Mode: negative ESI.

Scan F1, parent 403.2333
59.014 Th, 100 = C2H3O2-
97.066 Th, 36 = C6H9O-
133.066 Th, 19 = C9H9O-
134.113 Th, 17
-> Ion formula C20H35O8-; adduct and structure open. Eluted at 13.4 min. Collision energy 30.

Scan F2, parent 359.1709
59.014 Th, 100 = C2H3O2-
87.009 Th, 23 = C3H3O3-
87.046 Th, 11 = C4H7O2-
113.061 Th, 12 = C6H9O2-
-> Ion formula C17H27O8-; adduct and structure open. Eluted at 13.3 min. Collision energy 30.

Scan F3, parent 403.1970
59.014 Th, 100 = C2H3O2-
72.034 Th, 16
85.079 Th, 15
97.066 Th, 31 = C6H9O-
113.061 Th, 26 = C6H9O2-
127.928 Th, 17
-> Ion formula C19H31O9-; adduct and structure open. Eluted at 13.4 min. Collision energy 30.

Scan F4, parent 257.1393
57.035 Th, 35 = C3H5O-
87.009 Th, 52 = C3H3O3-
153.093 Th, 59 = C9H13O2-
213.149 Th, 37 = C12H21O3- loss of CO2
251.841 Th, 29
257.140 Th, 100 = C13H21O5- (precursor)
-> Ion formula C13H21O5-; adduct and structure open. Eluted at 13.3 min. Collision energy 30.

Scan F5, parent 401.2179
59.014 Th, 100 = C2H3O2-
87.009 Th, 18 = C3H3O3-
280.095 Th, 16
394.190 Th, 13
-> Ion formula C20H33O8-; adduct and structure open. Eluted at 13.3 min. Collision energy 30.

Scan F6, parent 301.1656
59.014 Th, 100 = C2H3O2-
87.009 Th, 40 = C3H3O3-
87.046 Th, 22 = C4H7O2-
89.056 Th, 18
99.045 Th, 19 = C5H7O2-
243.126 Th, 18
252.114 Th, 16
-> Ion formula C15H25O6-; adduct and structure open. Eluted at 13.4 min. Collision energy 30.

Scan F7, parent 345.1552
59.014 Th, 100 = C2H3O2-
87.009 Th, 20 = C3H3O3-
97.066 Th, 28 = C6H9O-
113.061 Th, 17 = C6H9O2-
345.157 Th, 38 = C16H25O8- (precursor)
-> Ion formula C16H25O8-; adduct and structure open. Eluted at 13.4 min. Collision energy 30.

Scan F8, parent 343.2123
59.014 Th, 100 = C2H3O2-
87.009 Th, 44 = C3H3O3-
123.918 Th, 28
135.869 Th, 30
-> Ion formula C18H31O6-; adduct and structure open. Eluted at 13.4 min. Collision energy 30.

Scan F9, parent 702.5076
239.202 Th, 100 = C15H27O2-
253.218 Th, 9 = C16H29O2-
255.232 Th, 20 = C16H31O2-
267.232 Th, 70
267.260 Th, 7
283.264 Th, 28 = C18H35O2-
459.527 Th, 9
702.506 Th, 23 = C38H73NO8P- (precursor)
-> Ion C38H73NO8P-, likely [M-H]- of C38H74NO8P; structure open. Likely class: Glycerophospholipids. Eluted at 13.3 min. Collision energy 30.

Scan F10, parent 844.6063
168.043 Th, 2
224.069 Th, 2
267.233 Th, 3
281.249 Th, 100 = C18H33O2-
282.252 Th, 5
295.264 Th, 2
488.315 Th, 1
506.326 Th, 4 = C25H49NO7P-
770.571 Th, 18 = C43H81NO8P- loss of C3H6O2
771.575 Th, 2
-> Head-group and chain ions give phosphatidylcholine: PC 18:1_18:1, C44H84NO8P, [M+CH3COO]-. Double-bond positions are not determined. Eluted at 13.3 min. Collision energy 30.

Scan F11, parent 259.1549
57.035 Th, 18 = C3H5O-
59.014 Th, 72 = C2H3O2-
73.030 Th, 17 = C3H5O2-
87.009 Th, 100 = C3H3O3-
99.046 Th, 20 = C5H7O2-
111.847 Th, 17
233.128 Th, 17
259.155 Th, 43 = C13H23O5- (precursor)
-> Ion formula C13H23O5-; adduct and structure open. Eluted at 13.3 min. Collision energy 30.

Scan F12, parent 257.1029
57.035 Th, 53 = C3H5O-
153.093 Th, 52
257.104 Th, 100 = C12H17O6- (precursor)
-> Ion formula C12H17O6-; adduct and structure open. Eluted at 13.3 min. Collision energy 30.

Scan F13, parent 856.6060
130.913 Th, 3
168.044 Th, 4
207.812 Th, 3
269.249 Th, 32 = C17H33O2-
279.233 Th, 40 = C18H31O2-
281.250 Th, 7
283.263 Th, 4
293.249 Th, 19 = C19H33O2-
295.265 Th, 21 = C19H35O2-
301.743 Th, 3
305.203 Th, 4
305.249 Th, 100 = C20H33O2-
306.251 Th, 4
307.264 Th, 5 = C20H35O2-
494.330 Th, 6
615.354 Th, 3
782.569 Th, 35 = C44H81NO8P- loss of C3H6O2
783.573 Th, 3
-> PC 37:3, C45H84NO8P, [M+CH3COO]-; phosphatidylcholine by its class-specific fragments. Eluted at 13.3 min. Collision energy 30.

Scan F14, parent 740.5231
140.012 Th, 8 = C2H7NO4P-
196.039 Th, 5
277.217 Th, 86 = C18H29O2-
278.221 Th, 100
278.258 Th, 6
279.224 Th, 45
281.250 Th, 5
283.264 Th, 34 = C18H35O2-
284.268 Th, 38
285.270 Th, 17
285.931 Th, 3
375.256 Th, 4
481.315 Th, 7
618.648 Th, 4
736.169 Th, 4
-> [M-H]- of PE 18:0_18:3, C41H76NO8P (rule-based lipid annotation). Chain lengths come from the fragments; sn-positions and double-bond positions are open. Eluted at 13.3 min. Collision energy 30.

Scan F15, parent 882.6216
96.960 Th, 11
291.234 Th, 5
295.264 Th, 66 = C19H35O2-
296.269 Th, 5
305.249 Th, 100 = C20H33O2-
306.254 Th, 4
332.164 Th, 4
421.140 Th, 3
674.600 Th, 3
676.466 Th, 4
687.764 Th, 4
808.591 Th, 24
809.596 Th, 6
871.093 Th, 4
-> PC 19:1_20:3, C47H86NO8P, [M+CH3COO]-; phosphatidylcholine by its class-specific fragments. Eluted at 13.3 min. Collision energy 30.

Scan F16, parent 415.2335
59.014 Th, 100 = C2H3O2-
87.008 Th, 22 = C3H3O3-
89.013 Th, 12
99.045 Th, 18 = C5H7O2-
113.061 Th, 14 = C6H9O2-
168.942 Th, 12
415.232 Th, 17 = C21H35O8- (precursor)
-> Ion formula C21H35O8-; adduct and structure open. Eluted at 13.4 min. Collision energy 30.

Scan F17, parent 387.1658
59.014 Th, 100 = C2H3O2-
99.045 Th, 19 = C5H7O2-
369.331 Th, 15
-> Ion formula C18H27O9-; adduct and structure open. Eluted at 13.4 min. Collision energy 30.

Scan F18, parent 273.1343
57.034 Th, 29 = C3H5O-
59.014 Th, 100 = C2H3O2-
73.029 Th, 23 = C3H5O2-
85.030 Th, 24 = C4H5O2-
87.009 Th, 62 = C3H3O3-
169.087 Th, 25 = C9H13O3-
178.907 Th, 22
213.078 Th, 64
273.136 Th, 86 = C13H21O6- (precursor)
-> Ion formula C13H21O6-; adduct and structure open. Eluted at 13.3 min. Collision energy 30.

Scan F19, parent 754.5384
140.012 Th, 6 = C2H7NO4P-
196.038 Th, 4 = C5H11NO5P-
269.248 Th, 2
279.197 Th, 2
279.233 Th, 100 = C18H31O2-
280.237 Th, 3
281.249 Th, 21 = C18H33O2-
293.208 Th, 3
293.249 Th, 54 = C19H33O2-
294.251 Th, 2
295.264 Th, 36 = C19H35O2-
305.248 Th, 2
309.711 Th, 2
440.486 Th, 2
478.293 Th, 2
492.314 Th, 4
754.540 Th, 11 = C42H77NO8P- (precursor)
-> phosphatidylethanolamine; PE 37:3; C42H78NO8P; [M-H]-. Eluted at 13.3 min. Collision energy 30.

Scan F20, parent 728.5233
140.012 Th, 4
196.038 Th, 3
253.217 Th, 2
265.217 Th, 4
267.233 Th, 4 = C17H31O2-
269.248 Th, 34 = C17H33O2-
270.252 Th, 2
279.233 Th, 100 = C18H31O2-
280.236 Th, 6
281.249 Th, 5 = C18H33O2-
283.264 Th, 1
466.294 Th, 5 = C22H45NO7P-
728.523 Th, 9 = C40H75NO8P- (precursor)
-> Level 3: PE 17:0_18:2 | C40H76NO8P | [M-H]-. Chain lengths come from the fragments; sn-positions and double-bond positions are open. Eluted at 13.4 min. Collision energy 30.

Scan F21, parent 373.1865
57.035 Th, 18 = C3H5O-
59.014 Th, 100 = C2H3O2-
87.009 Th, 31 = C3H3O3-
143.070 Th, 13
-> Ion formula C18H29O8-; adduct and structure open. Eluted at 13.4 min. Collision energy 30.

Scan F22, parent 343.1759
59.014 Th, 100 = C2H3O2-
73.029 Th, 28 = C3H5O2-
87.009 Th, 28 = C3H3O3-
98.964 Th, 26
139.077 Th, 31 = C8H11O2-
151.992 Th, 30
-> Ion formula C17H27O7-; adduct and structure open. Eluted at 13.4 min. Collision energy 30.

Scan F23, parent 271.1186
57.035 Th, 29 = C3H5O-
59.014 Th, 22 = C2H3O2-
87.009 Th, 37 = C3H3O3-
183.102 Th, 23 = C10H15O3- loss of C3H4O3
227.129 Th, 23 = C12H19O4- loss of CO2
260.749 Th, 21
271.120 Th, 100 = C13H19O6- (precursor)
-> Ion formula C13H19O6-; adduct and structure open. Eluted at 13.4 min. Collision energy 30.

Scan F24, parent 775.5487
152.996 Th, 8 = C3H6O5P-
171.007 Th, 5 = C3H8O6P-
251.257 Th, 3
279.233 Th, 8 = C18H31O2-
280.237 Th, 6
281.249 Th, 38 = C18H33O2-
282.252 Th, 3
283.264 Th, 100 = C18H35O2-
284.269 Th, 4
492.281 Th, 3
681.207 Th, 3
775.550 Th, 37 = C42H80O10P- (precursor)
-> [M-H]- of PG 18:0_18:1, C42H81O10P (rule-based lipid annotation). Chain lengths come from the fragments; sn-positions and double-bond positions are open. Eluted at 13.3 min. Collision energy 30.

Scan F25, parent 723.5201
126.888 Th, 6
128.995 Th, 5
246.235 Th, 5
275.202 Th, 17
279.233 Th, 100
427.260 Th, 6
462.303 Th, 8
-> Not annotated. Eluted at 13.3 min. Collision energy 30.

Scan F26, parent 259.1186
56.067 Th, 9
57.035 Th, 14 = C3H5O-
59.014 Th, 44 = C2H3O2-
87.009 Th, 78 = C3H3O3-
99.046 Th, 14 = C5H7O2-
113.061 Th, 16 = C6H9O2-
143.072 Th, 15 = C7H11O3-
259.120 Th, 100 = C12H19O6- (precursor)
-> Ion formula C12H19O6-; adduct and structure open. Eluted at 13.4 min. Collision energy 30.

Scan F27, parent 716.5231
143.091 Th, 6
241.218 Th, 100 = C15H29O2-
242.221 Th, 11
255.233 Th, 85 = C16H31O2-
267.233 Th, 100 = C17H31O2-
269.250 Th, 29
281.249 Th, 65 = C18H33O2-
295.264 Th, 62 = C19H35O2-
295.296 Th, 6
314.830 Th, 8
716.526 Th, 25 = C39H75NO8P- (precursor)
-> Ion C39H75NO8P-, likely [M-H]- of C39H76NO8P; structure open. Likely class: Glycerophospholipids. Eluted at 13.3 min. Collision energy 30.

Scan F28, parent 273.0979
57.035 Th, 22 = C3H5O-
59.014 Th, 100 = C2H3O2-
71.014 Th, 27 = C3H3O2-
87.009 Th, 53 = C3H3O3-
118.868 Th, 18
169.088 Th, 25
177.208 Th, 18
195.127 Th, 21
197.835 Th, 18
213.077 Th, 60 = C10H13O5- loss of C2H4O2
273.100 Th, 45 = C12H17O7- (precursor)
-> Ion formula C12H17O7-; adduct and structure open. Eluted at 13.4 min. Collision energy 30.

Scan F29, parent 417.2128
59.014 Th, 100 = C2H3O2-
87.009 Th, 9 = C3H3O3-
357.191 Th, 10 = C18H29O7- loss of C2H4O2
368.316 Th, 10
-> Ion formula C20H33O9-; adduct and structure open. Eluted at 13.3 min. Collision energy 30.

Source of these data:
Organism: Caenorhabditis elegans
Mass spectrometer: Thermo Orbitrap ID-X Tribrid
Sample metadata: method: negative mode lipidomics, C18; medium: NGM plates with OP50, 51 mM NaCl; material: whole worms (day 1 adults); time: day 1 adult; genotype: wild type; chromatography: Reversed phase; Thermo Accucore Vanquish C18+ UHPLC (100 x 2.1mm, 1.5um)
Title: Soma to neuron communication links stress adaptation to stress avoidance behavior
